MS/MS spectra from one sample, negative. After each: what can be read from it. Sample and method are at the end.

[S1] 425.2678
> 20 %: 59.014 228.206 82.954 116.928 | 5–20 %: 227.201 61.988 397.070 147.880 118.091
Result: No annotation. CE 27.5.

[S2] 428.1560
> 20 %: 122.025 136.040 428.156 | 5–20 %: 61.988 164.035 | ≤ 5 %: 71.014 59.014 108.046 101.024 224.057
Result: Tentative composition C19H26NO10-. CE 27.5.

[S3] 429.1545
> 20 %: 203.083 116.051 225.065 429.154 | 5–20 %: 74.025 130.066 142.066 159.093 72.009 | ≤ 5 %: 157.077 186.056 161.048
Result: Tryptophan, C11H12N2O2, [2M+Na-2H]-, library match (level 2). SMILES c1ccc2c(CC(N)C(=O)O)c[nH]c2c1. Class: Organoheterocyclic compounds / Indoles and derivatives. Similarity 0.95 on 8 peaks. CE 27.5.

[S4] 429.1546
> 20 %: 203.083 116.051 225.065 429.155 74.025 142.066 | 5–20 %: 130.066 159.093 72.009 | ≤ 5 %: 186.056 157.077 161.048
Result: Fragment formulas: 225.065 C11H10N2NaO2-, 203.083 C11H11N2O2-, 142.066 C10H8N-, 130.066 C9H8N-, 116.051 C8H6N-, 74.025 C2H4NO2-. [2M+Na-2H]-, C11H12N2O2, NC(Cc1c[nH]c2ccccc12)C(=O)O, Tryptophan [level 2] A positional isomer or stereoisomer could give the same spectrum. Class: Organoheterocyclic compounds > Indoles and derivatives. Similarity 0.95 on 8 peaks. CE 27.5.

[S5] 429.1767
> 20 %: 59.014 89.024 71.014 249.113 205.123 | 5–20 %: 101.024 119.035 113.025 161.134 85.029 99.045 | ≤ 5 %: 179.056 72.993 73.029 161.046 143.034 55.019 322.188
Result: Fragments: 249.113 C14H17O4-, 205.123 C13H17O2-, 101.024 C4H5O3-, 89.024 C3H5O3-, 71.014 C3H3O2-, 59.014 C2H3O2-. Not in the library, but it fragments like 12:4+3O fatty acyl hexoside (O=C(O)CC1CCC(=O)C1CC=CCCOC1OC(CO)C(O)C(O)C1O) offset by +42.0106 = +C2H2O. Ion C20H29O10-, neutral C20H30O10. Likely change: an acetyl group added. The formula is firmer than the structure. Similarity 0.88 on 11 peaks. CE 27.5.

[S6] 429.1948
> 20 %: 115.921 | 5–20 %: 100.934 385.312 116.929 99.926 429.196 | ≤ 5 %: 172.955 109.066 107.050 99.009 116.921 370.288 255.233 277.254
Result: No annotation. CE 27.5.

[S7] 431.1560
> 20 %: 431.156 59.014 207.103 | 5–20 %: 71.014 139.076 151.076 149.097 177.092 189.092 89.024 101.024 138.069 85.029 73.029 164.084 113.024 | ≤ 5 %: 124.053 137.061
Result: Assigned ions: 207.103 C12H15O3-, 139.076 C8H11O2-, 71.014 C3H3O2-, 59.014 C2H3O2-. Likely formula C19H28O11 ([M-H]-, ion C19H27O11-). CE 27.5.

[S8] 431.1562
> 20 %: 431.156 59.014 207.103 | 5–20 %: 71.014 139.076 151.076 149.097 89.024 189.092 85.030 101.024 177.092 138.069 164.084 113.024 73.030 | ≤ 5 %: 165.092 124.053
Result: Likely formula C19H28O11 ([M-H]-, ion C19H27O11-). CE 27.5.

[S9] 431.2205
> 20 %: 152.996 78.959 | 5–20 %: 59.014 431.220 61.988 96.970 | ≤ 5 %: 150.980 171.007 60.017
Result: Lipid LPA 18:3 (C21H37O7P, [M-H]-); chains and positions are not fixed. CE 27.5.

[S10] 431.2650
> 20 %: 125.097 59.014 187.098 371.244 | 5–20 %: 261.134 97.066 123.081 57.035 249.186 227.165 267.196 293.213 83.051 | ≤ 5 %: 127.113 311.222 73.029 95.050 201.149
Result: Tentative composition C22H39O8-. CE 27.5.

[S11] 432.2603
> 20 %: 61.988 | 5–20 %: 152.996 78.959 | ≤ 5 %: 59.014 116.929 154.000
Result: No confident match or formula. CE 27.5.

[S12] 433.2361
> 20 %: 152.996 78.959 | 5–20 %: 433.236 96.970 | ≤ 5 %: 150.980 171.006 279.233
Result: Fragments: 152.996 C3H6O5P-, 96.970 H2O4P-, 78.959 O3P-. Likely formula C21H39O7P ([M-H]-, ion C21H38O7P-). Likely class: Glycerophospholipids. CE 27.5.

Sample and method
Study organism: Triticum aestivum
Instrument: Q Exactive
Study: Reference metabolome of Triticum aestivum, several tissues, redundant spectra removed
